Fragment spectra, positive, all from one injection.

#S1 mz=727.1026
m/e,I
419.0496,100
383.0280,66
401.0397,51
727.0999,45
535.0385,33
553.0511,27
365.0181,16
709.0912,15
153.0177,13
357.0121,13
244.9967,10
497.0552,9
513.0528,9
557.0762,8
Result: Formula C28H19FN8O15 ([M+H]+), rings plus double bonds: 23. No structure assigned. It comes off at 143 s.
Peak formulas, by exact mass: 727.0999: C28H20FN8O15+ (precursor); 709.0912: C28H18FN8O14+ (loss of H2O)

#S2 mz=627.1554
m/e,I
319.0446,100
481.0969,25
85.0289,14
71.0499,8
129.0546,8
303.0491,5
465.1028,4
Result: Likely formula C27H30O17 ([M+H]+, ion C27H31O17+). It comes off at 266 s.
Peak formulas, by exact mass: 465.1028: C21H21O12+; 319.0446: C15H11O8+; 129.0546: C6H9O3+; 85.0289: C4H5O2+; 71.0499: C4H7O+

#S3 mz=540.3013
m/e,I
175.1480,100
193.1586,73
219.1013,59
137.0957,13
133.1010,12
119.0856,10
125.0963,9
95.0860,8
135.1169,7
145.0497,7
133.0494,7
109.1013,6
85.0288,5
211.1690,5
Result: Likely formula C24H42O12 ([M+NH4]+, ion C24H46NO12+). It comes off at 211 s.
Peak formulas, by exact mass: 219.1013: C13H15O3+; 211.1690: C13H23O2+; 193.1586: C13H21O+; 175.1480: C13H19+; 145.0497: C6H9O4+; 137.0957: C9H13O+; 135.1169: C10H15+; 133.1010: C10H13+; 133.0494: C5H9O4+; 125.0963: C8H13O+; 119.0856: C9H11+; 109.1013: C8H13+; 95.0860: C7H11+; 85.0288: C4H5O2+

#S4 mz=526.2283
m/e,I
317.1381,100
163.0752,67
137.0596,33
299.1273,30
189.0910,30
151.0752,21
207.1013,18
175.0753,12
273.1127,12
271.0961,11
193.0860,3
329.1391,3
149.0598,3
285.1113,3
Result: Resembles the [M+NH4]+ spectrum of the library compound (COc1ccc(C2Oc3c(OC)cc(CCCO)cc3C2COC2OC(CO)C(O)C(O)C2O)cc1OC, m/z 554.2596); the precursor differs by -C2H4. That gives C25H32O11 ([M+NH4]+). The scaffold is a hypothesis. It comes off at 244 s.
Peak formulas, by exact mass: 329.1391: C19H21O5+; 317.1381: C18H21O5+; 273.1127: C16H17O4+; 207.1013: C12H15O3+; 189.0910: C12H13O2+; 175.0753: C11H11O2+; 163.0752: C10H11O2+; 151.0752: C9H11O2+; 149.0598: C9H9O2+; 137.0596: C8H9O2+

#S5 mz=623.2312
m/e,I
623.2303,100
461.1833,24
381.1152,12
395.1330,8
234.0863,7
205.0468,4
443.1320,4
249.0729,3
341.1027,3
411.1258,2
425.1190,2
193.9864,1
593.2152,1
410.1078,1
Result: Likely formula C28H40O14 ([M+Na]+, ion C28H40NaO14+). Class: Lignan glycosides. It comes off at 251 s.
Peak formulas, by exact mass: 623.2303: C28H40NaO14+ (precursor); 461.1833: C24H29O9+; 443.1320: C21H24NaO9+; 411.1258: C17H24NaO10+; 395.1330: C17H24NaO9+; 381.1152: C16H22NaO9+; 341.1027: C19H17O6+; 234.0863: C11H15NaO4+•; 205.0468: C9H10NaO4+
Structure candidates for C28H40O14 [M+Na]+, most likely first: COc1cc(CCCO)cc(OC)c1OC(CO)C(O)c1cc(OC)c(OC2OC(CO)C(O)C(O)C2O)c(OC)c1 (in silico) (16%); not listed (84%)

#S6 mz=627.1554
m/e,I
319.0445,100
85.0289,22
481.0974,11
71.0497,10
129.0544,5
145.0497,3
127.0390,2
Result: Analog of kaempferol-3-O-rutinoside (CC1OC(OCC2OC(Oc3c(-c4ccc(O)cc4)oc4cc(O)cc(O)c4c3=O)C(O)C(O)C2O)C(O)C(O)C1O); mass difference +31.9898, +O2. That gives C27H30O17 ([M+H]+). Suggests two more oxygens. It comes off at 248 s.
Peak formulas, by exact mass: 481.0974: C21H21O13+; 319.0445: C15H11O8+; 145.0497: C6H9O4+; 129.0544: C6H9O3+; 85.0289: C4H5O2+; 71.0497: C4H7O+

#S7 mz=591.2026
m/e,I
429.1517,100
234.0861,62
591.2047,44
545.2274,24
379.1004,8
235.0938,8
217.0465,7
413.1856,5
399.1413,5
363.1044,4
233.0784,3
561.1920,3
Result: Likely formula C27H36O13 ([M+Na]+, ion C27H36NaO13+). Class: Organooxygen compounds. It comes off at 264 s.
Peak formulas, by exact mass: 591.2047: C27H36NaO13+ (precursor); 429.1517: C21H26NaO8+; 399.1413: C20H24NaO7+; 379.1004: C16H20NaO9+; 235.0938: C11H16NaO4+; 234.0861: C11H15NaO4+•
Structure candidates for C27H36O13 [M+Na]+, most likely first: COc1cc(C(=O)C(CO)Oc2c(OC)cc(CCCO)cc2OC)ccc1OC1OC(CO)C(O)C(O)C1O (in silico) (19%); not listed (81%)

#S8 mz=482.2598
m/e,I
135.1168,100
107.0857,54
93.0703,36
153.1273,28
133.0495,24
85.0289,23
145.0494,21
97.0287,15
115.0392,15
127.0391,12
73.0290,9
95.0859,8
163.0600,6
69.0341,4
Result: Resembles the [M+NH4]+ spectrum of [(1S,5R)-6,6-Dimethylbicyclo[3.1.1]hept-2-en-2-yl]methyl 6-O-alpha-L-arabinopyranosyl-beta-D-glucopyranoside (CC1(C)C2CC=C(COC3OC(COC4OCC(O)C(O)C4O)C(O)C(O)C3O)C1C2, m/z 464.2490); the precursor differs by +H2O. Ion formula C21H40NO11+. The formula is firmer than the structure. It comes off at 244 s.
Peak formulas, by exact mass: 163.0600: C6H11O5+; 153.1273: C10H17O+; 145.0494: C6H9O4+; 135.1168: C10H15+; 133.0495: C5H9O4+; 127.0391: C6H7O3+; 115.0392: C5H7O3+; 107.0857: C8H11+; 97.0287: C5H5O2+; 93.0703: C7H9+; 85.0289: C4H5O2+; 73.0290: C3H5O2+; 69.0341: C4H5O+

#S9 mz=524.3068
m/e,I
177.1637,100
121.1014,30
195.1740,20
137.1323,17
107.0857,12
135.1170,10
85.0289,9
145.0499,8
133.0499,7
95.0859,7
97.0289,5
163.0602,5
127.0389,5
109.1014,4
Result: Likely formula C24H42O11 ([M+NH4]+, ion C24H46NO11+). It comes off at 261 s.
Peak formulas, by exact mass: 195.1740: C13H23O+; 177.1637: C13H21+; 163.0602: C6H11O5+; 145.0499: C6H9O4+; 137.1323: C10H17+; 135.1170: C10H15+; 133.0499: C5H9O4+; 127.0389: C6H7O3+; 121.1014: C9H13+; 107.0857: C8H11+; 97.0289: C5H5O2+; 95.0859: C7H11+; 85.0289: C4H5O2+

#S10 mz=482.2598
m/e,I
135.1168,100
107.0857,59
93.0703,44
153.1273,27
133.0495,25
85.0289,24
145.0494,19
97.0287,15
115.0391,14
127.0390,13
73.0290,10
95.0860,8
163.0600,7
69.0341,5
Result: Level 3: related to the [M+NH4]+ ion of [(1S,5R)-6,6-Dimethylbicyclo[3.1.1]hept-2-en-2-yl]methyl 6-O-alpha-L-arabinopyranosyl-beta-D-glucopyranoside, CC1(C)C2CC=C(COC3OC(COC4OCC(O)C(O)C4O)C(O)C(O)C3O)C1C2, with +H2O (+18.0106 Da). That gives C21H40NO11+. The formula is firmer than the structure. It comes off at 243 s.
Peak formulas, by exact mass: 163.0600: C6H11O5+; 153.1273: C10H17O+; 145.0494: C6H9O4+; 135.1168: C10H15+; 133.0495: C5H9O4+; 127.0390: C6H7O3+; 115.0391: C5H7O3+; 107.0857: C8H11+; 97.0287: C5H5O2+; 93.0703: C7H9+; 85.0289: C4H5O2+; 73.0290: C3H5O2+; 69.0341: C4H5O+

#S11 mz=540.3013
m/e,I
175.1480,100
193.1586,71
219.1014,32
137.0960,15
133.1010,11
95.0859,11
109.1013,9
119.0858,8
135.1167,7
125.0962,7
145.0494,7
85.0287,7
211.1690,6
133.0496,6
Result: Likely formula C24H42O12 ([M+NH4]+, ion C24H46NO12+). It comes off at 209 s.
Peak formulas, by exact mass: 219.1014: C13H15O3+; 211.1690: C13H23O2+; 193.1586: C13H21O+; 175.1480: C13H19+; 145.0494: C6H9O4+; 137.0960: C9H13O+; 135.1167: C10H15+; 133.1010: C10H13+; 133.0496: C5H9O4+; 125.0962: C8H13O+; 119.0858: C9H11+; 109.1013: C8H13+; 95.0859: C7H11+; 85.0287: C4H5O2+

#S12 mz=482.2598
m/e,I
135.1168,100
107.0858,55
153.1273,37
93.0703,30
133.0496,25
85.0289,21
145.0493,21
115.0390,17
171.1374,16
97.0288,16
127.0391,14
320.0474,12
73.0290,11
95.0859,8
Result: Likely formula C21H36O11 ([M+NH4]+, ion C21H40NO11+). It comes off at 245 s.
Peak formulas, by exact mass: 153.1273: C10H17O+; 145.0493: C6H9O4+; 135.1168: C10H15+; 133.0496: C5H9O4+; 127.0391: C6H7O3+; 115.0390: C5H7O3+; 107.0858: C8H11+; 97.0288: C5H5O2+; 95.0859: C7H11+; 93.0703: C7H9+; 85.0289: C4H5O2+; 73.0290: C3H5O2+

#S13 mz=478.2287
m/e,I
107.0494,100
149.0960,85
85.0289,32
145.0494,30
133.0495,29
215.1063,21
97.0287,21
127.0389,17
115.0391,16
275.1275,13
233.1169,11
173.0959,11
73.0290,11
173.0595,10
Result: [M+NH4]+ of C21H32O11: CC(CCc1ccc(O)cc1)OC1OC(COC2OCC(O)(CO)C2O)C(O)C(O)C1O, or an isomer much like it. It comes off at 239 s.
Peak formulas, by exact mass: 233.1169: C14H17O3+; 215.1063: C14H15O2+; 173.0959: C12H13O+; 173.0595: C11H9O2+; 149.0960: C10H13O+; 145.0494: C6H9O4+; 133.0495: C5H9O4+; 127.0389: C6H7O3+; 115.0391: C5H7O3+; 107.0494: C7H7O+; 97.0287: C5H5O2+; 85.0289: C4H5O2+; 73.0290: C3H5O2+
Structure candidates for C21H32O11 [M+NH4]+, most likely first: CC(CCc1ccc(O)cc1)OC1OC(COC2OC(CO)C(O)C2O)C(O)C(O)C1O (20%); CC(CCc1ccc(O)cc1)OC1OC(COC2OCC(O)(CO)C2O)C(O)C(O)C1O (8%); CC(CCc1ccc(O)cc1)OC1OC(COC2OCC(O)C(O)C2O)C(O)C(O)C1O (7%); not listed (65%)

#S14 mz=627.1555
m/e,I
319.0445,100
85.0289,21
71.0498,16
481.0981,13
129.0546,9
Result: Likely formula C27H30O17 ([M+H]+, ion C27H31O17+). It comes off at 206 s.
Peak formulas, by exact mass: 481.0981: C21H21O13+; 319.0445: C15H11O8+; 129.0546: C6H9O3+; 85.0289: C4H5O2+; 71.0498: C4H7O+

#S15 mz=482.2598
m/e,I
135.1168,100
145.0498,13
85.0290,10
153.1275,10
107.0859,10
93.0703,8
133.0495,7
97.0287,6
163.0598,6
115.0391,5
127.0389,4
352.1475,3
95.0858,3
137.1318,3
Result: Likely formula C21H36O11 ([M+NH4]+, ion C21H40NO11+). It comes off at 227 s.
Peak formulas, by exact mass: 163.0598: C6H11O5+; 153.1275: C10H17O+; 145.0498: C6H9O4+; 135.1168: C10H15+; 133.0495: C5H9O4+; 127.0389: C6H7O3+; 115.0391: C5H7O3+; 107.0859: C8H11+; 97.0287: C5H5O2+; 93.0703: C7H9+; 85.0290: C4H5O2+

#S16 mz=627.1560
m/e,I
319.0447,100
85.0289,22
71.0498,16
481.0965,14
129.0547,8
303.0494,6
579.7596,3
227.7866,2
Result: Likely formula C27H30O17 ([M+H]+, ion C27H31O17+). Class: Flavonoids. It comes off at 204 s.
Peak formulas, by exact mass: 319.0447: C15H11O8+; 129.0547: C6H9O3+; 85.0289: C4H5O2+; 71.0498: C4H7O+

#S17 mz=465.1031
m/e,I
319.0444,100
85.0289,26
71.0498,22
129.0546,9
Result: The ion is C21H21O12+. Possibly formed in the source. It comes off at 268 s.
Peak formulas, by exact mass: 319.0444: C15H11O8+; 129.0546: C6H9O3+; 85.0289: C4H5O2+; 71.0498: C4H7O+

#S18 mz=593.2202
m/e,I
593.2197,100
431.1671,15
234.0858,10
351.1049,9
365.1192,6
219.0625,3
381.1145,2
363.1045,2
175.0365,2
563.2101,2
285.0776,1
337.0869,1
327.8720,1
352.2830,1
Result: Likely formula C27H38O13 ([M+Na]+, ion C27H38NaO13+). It comes off at 249 s.
Peak formulas, by exact mass: 593.2197: C27H38NaO13+ (precursor); 563.2101: C26H36NaO12+ (loss of CH2O); 431.1671: C21H28NaO8+; 351.1049: C15H20NaO8+; 219.0625: C10H12NaO4+; 175.0365: C8H8NaO3+
Structure candidates for C27H38O13 [M+Na]+, most likely first: COc1cc(C(O)C(CO)Oc2c(OC)cc(CCCO)cc2OC)ccc1OC1OC(CO)C(O)C(O)C1O (43%); not listed (57%)

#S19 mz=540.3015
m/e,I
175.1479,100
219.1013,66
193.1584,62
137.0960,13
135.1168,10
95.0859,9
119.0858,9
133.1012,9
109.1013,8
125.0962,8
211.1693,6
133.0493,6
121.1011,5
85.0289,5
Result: Likely formula C24H42O12 ([M+NH4]+, ion C24H46NO12+). It comes off at 208 s.
Peak formulas, by exact mass: 219.1013: C13H15O3+; 211.1693: C13H23O2+; 193.1584: C13H21O+; 175.1479: C13H19+; 137.0960: C9H13O+; 135.1168: C10H15+; 133.1012: C10H13+; 133.0493: C5H9O4+; 125.0962: C8H13O+; 121.1011: C9H13+; 119.0858: C9H11+; 109.1013: C8H13+; 95.0859: C7H11+; 85.0289: C4H5O2+

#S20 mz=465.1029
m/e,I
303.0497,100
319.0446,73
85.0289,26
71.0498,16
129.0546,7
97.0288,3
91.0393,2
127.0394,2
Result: The ion is C21H21O12+. Possibly formed in the source. It comes off at 273 s.
Peak formulas, by exact mass: 319.0446: C15H11O8+; 303.0497: C15H11O7+; 129.0546: C6H9O3+; 85.0289: C4H5O2+; 71.0498: C4H7O+

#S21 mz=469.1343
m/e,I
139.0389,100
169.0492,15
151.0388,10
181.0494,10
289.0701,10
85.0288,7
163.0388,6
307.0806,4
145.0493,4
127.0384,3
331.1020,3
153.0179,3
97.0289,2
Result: Likely formula C21H24O12 ([M+H]+, ion C21H25O12+). It comes off at 195 s.
Peak formulas, by exact mass: 181.0494: C9H9O4+; 169.0492: C8H9O4+; 163.0388: C9H7O3+; 151.0388: C8H7O3+; 139.0389: C7H7O3+; 85.0288: C4H5O2+

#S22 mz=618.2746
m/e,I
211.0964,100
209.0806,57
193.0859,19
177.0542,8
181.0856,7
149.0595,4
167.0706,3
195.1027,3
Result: Likely formula C28H40O14 ([M+NH4]+, ion C28H44NO14+). It comes off at 249 s.
Peak formulas, by exact mass: 211.0964: C11H15O4+; 209.0806: C11H13O4+; 193.0859: C11H13O3+; 181.0856: C10H13O3+; 177.0542: C10H9O3+
Structure candidates for C28H40O14 [M+NH4]+, most likely first: COc1cc(C(OC2OC(CO)C(O)C(O)C2O)C(CO)Oc2c(OC)cc(CCCO)cc2OC)cc(OC)c1O (in silico) (6%); COc1cc(CCCO)cc(OC)c1OC(CO)C(O)c1cc(OC)c(OC2OC(CO)C(O)C(O)C2O)c(OC)c1 (in silico) (4%); COc1cc(C(O)C(COC2OC(CO)C(O)C(O)C2O)Oc2c(OC)cc(CCCO)cc2OC)cc(OC)c1O (in silico) (3%); not listed (87%)

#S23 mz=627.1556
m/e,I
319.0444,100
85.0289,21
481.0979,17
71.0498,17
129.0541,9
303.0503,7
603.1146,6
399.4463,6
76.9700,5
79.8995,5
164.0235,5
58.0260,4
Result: Likely formula C27H30O17 ([M+H]+, ion C27H31O17+). It comes off at 207 s.
Peak formulas, by exact mass: 481.0979: C21H21O13+; 319.0444: C15H11O8+; 303.0503: C15H11O7+; 129.0541: C6H9O3+; 85.0289: C4H5O2+; 71.0498: C4H7O+

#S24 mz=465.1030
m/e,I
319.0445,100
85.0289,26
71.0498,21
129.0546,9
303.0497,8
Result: The ion is C21H21O12+. Possibly formed in the source. It comes off at 271 s.
Peak formulas, by exact mass: 319.0445: C15H11O8+; 303.0497: C15H11O7+; 129.0546: C6H9O3+; 85.0289: C4H5O2+; 71.0498: C4H7O+

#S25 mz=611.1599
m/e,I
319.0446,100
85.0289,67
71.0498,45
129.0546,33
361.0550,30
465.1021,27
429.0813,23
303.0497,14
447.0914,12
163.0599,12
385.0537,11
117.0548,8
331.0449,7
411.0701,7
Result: The ion is C27H31O16+. It comes off at 271 s.
Peak formulas, by exact mass: 429.0813: C21H17O10+; 361.0550: C17H13O9+; 331.0449: C16H11O8+; 319.0446: C15H11O8+; 303.0497: C15H11O7+; 163.0599: C6H11O5+; 129.0546: C6H9O3+; 117.0548: C5H9O3+; 85.0289: C4H5O2+; 71.0498: C4H7O+

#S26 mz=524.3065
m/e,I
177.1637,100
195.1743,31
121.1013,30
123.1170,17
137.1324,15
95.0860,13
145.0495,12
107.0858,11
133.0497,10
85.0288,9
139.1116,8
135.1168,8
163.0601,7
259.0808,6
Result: Likely formula C24H42O11 ([M+NH4]+, ion C24H46NO11+). It comes off at 273 s.
Peak formulas, by exact mass: 195.1743: C13H23O+; 177.1637: C13H21+; 163.0601: C6H11O5+; 145.0495: C6H9O4+; 139.1116: C9H15O+; 137.1324: C10H17+; 135.1168: C10H15+; 133.0497: C5H9O4+; 123.1170: C9H15+; 121.1013: C9H13+; 107.0858: C8H11+; 95.0860: C7H11+; 85.0288: C4H5O2+

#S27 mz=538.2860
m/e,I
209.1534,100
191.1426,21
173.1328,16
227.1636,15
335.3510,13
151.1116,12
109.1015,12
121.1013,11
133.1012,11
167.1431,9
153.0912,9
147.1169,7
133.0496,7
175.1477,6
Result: Likely formula C24H40O12 ([M+NH4]+, ion C24H44NO12+). It comes off at 223 s.
Peak formulas, by exact mass: 209.1534: C13H21O2+; 191.1426: C13H19O+; 175.1477: C13H19+; 173.1328: C13H17+; 167.1431: C11H19O+; 153.0912: C9H13O2+; 151.1116: C10H15O+; 147.1169: C11H15+; 133.1012: C10H13+; 133.0496: C5H9O4+; 121.1013: C9H13+; 109.1015: C8H13+

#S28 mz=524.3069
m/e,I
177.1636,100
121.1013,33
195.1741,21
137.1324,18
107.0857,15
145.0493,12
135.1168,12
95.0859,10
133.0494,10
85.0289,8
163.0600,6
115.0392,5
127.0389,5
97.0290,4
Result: Likely formula C24H42O11 ([M+NH4]+, ion C24H46NO11+). Class: Prenol lipids. It comes off at 259 s.
Peak formulas, by exact mass: 195.1741: C13H23O+; 177.1636: C13H21+; 163.0600: C6H11O5+; 145.0493: C6H9O4+; 137.1324: C10H17+; 135.1168: C10H15+; 133.0494: C5H9O4+; 127.0389: C6H7O3+; 121.1013: C9H13+; 115.0392: C5H7O3+; 107.0857: C8H11+; 97.0290: C5H5O2+; 95.0859: C7H11+; 85.0289: C4H5O2+

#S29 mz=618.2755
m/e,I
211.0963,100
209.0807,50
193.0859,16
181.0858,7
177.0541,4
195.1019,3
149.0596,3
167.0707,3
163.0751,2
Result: Likely formula C28H40O14 ([M+NH4]+, ion C28H44NO14+). It comes off at 252 s.
Peak formulas, by exact mass: 211.0963: C11H15O4+; 209.0807: C11H13O4+; 193.0859: C11H13O3+; 181.0858: C10H13O3+; 177.0541: C10H9O3+
Structure candidates for C28H40O14 [M+NH4]+, most likely first: COc1cc(C(OC2OC(CO)C(O)C(O)C2O)C(CO)Oc2c(OC)cc(CCCO)cc2OC)cc(OC)c1O (in silico) (6%); COc1cc(CCCO)cc(OC)c1OC(CO)C(O)c1cc(OC)c(OC2OC(CO)C(O)C(O)C2O)c(OC)c1 (in silico) (4%); COc1cc(C(O)C(COC2OC(CO)C(O)C(O)C2O)Oc2c(OC)cc(CCCO)cc2OC)cc(OC)c1O (in silico) (3%); not listed (87%)

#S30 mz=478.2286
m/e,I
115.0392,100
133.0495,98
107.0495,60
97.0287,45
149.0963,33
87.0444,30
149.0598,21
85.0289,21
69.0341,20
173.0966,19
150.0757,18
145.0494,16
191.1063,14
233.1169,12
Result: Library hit: CC(CCc1ccc(O)cc1)OC1OC(COC2OCC(O)(CO)C2O)C(O)C(O)C1O; C21H32O11; [M+NH4]+. Isomers are not excluded. It comes off at 243 s.
Peak formulas, by exact mass: 233.1169: C14H17O3+; 191.1063: C12H15O2+; 173.0966: C12H13O+; 150.0757: C5H12NO4+; 149.0963: C10H13O+; 149.0598: C9H9O2+; 145.0494: C6H9O4+; 133.0495: C5H9O4+; 115.0392: C5H7O3+; 107.0495: C7H7O+; 97.0287: C5H5O2+; 87.0444: C4H7O2+; 85.0289: C4H5O2+; 69.0341: C4H5O+

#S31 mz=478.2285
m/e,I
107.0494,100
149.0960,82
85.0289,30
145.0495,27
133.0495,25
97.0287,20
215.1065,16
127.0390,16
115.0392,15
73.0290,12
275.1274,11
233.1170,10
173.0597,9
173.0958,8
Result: [M+NH4]+ of C21H32O11: CC(CCc1ccc(O)cc1)OC1OC(COC2OCC(O)(CO)C2O)C(O)C(O)C1O, or an isomer much like it. Class: Fatty Acyls. It comes off at 238 s.
Peak formulas, by exact mass: 233.1170: C14H17O3+; 215.1065: C14H15O2+; 173.0958: C12H13O+; 173.0597: C11H9O2+; 149.0960: C10H13O+; 145.0495: C6H9O4+; 133.0495: C5H9O4+; 127.0390: C6H7O3+; 115.0392: C5H7O3+; 107.0494: C7H7O+; 97.0287: C5H5O2+; 85.0289: C4H5O2+; 73.0290: C3H5O2+
Structure candidates for C21H32O11 [M+NH4]+, most likely first: CC(CCc1ccc(O)cc1)OC1OC(COC2OC(CO)C(O)C2O)C(O)C(O)C1O (20%); CC(CCc1ccc(O)cc1)OC1OC(COC2OCC(O)(CO)C2O)C(O)C(O)C1O (8%); CC(CCc1ccc(O)cc1)OC1OC(COC2OCC(O)C(O)C2O)C(O)C(O)C1O (7%); not listed (65%)

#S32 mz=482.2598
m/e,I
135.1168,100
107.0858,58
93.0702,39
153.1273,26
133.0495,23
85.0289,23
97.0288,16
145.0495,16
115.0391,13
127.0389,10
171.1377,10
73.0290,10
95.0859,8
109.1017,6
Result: Likely formula C21H36O11 ([M+NH4]+, ion C21H40NO11+). It comes off at 242 s.
Peak formulas, by exact mass: 171.1377: C10H19O2+; 153.1273: C10H17O+; 145.0495: C6H9O4+; 135.1168: C10H15+; 133.0495: C5H9O4+; 127.0389: C6H7O3+; 115.0391: C5H7O3+; 109.1017: C8H13+; 107.0858: C8H11+; 97.0288: C5H5O2+; 95.0859: C7H11+; 93.0702: C7H9+; 85.0289: C4H5O2+; 73.0290: C3H5O2+

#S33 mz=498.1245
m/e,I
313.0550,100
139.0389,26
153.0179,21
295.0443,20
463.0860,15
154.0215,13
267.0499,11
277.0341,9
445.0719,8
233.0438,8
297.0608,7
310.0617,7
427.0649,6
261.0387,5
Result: Likely formula C21H20O13 ([M+NH4]+, ion C21H24NO13+). It comes off at 143 s.
Peak formulas, by exact mass: 313.0550: C13H13O9+; 310.0617: C6H16NO13+; 297.0608: C13H13O8+; 277.0341: C13H9O7+; 267.0499: C12H11O7+; 153.0179: C7H5O4+; 139.0389: C7H7O3+
Structure candidates for C21H20O13 [M+NH4]+, most likely first: O=C1OC(C(O)CO)C2(O)Oc3cc(O)c4c(c3C12O)OC(c1cc(O)c(O)c(O)c1)C(O)C4 (49%); O=C1OC(C(O)COc2c(O)cc(O)c3c2OC(c2cc(O)c(O)c(O)c2)C(O)C3)C(O)=C1O (9%); not listed (42%)

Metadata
Organism or sample type: Rhus aromatica
Mass spectrometer: Orbitrap Fusion
Material: leaf
Setting: botanical garden, adult live plants
Title: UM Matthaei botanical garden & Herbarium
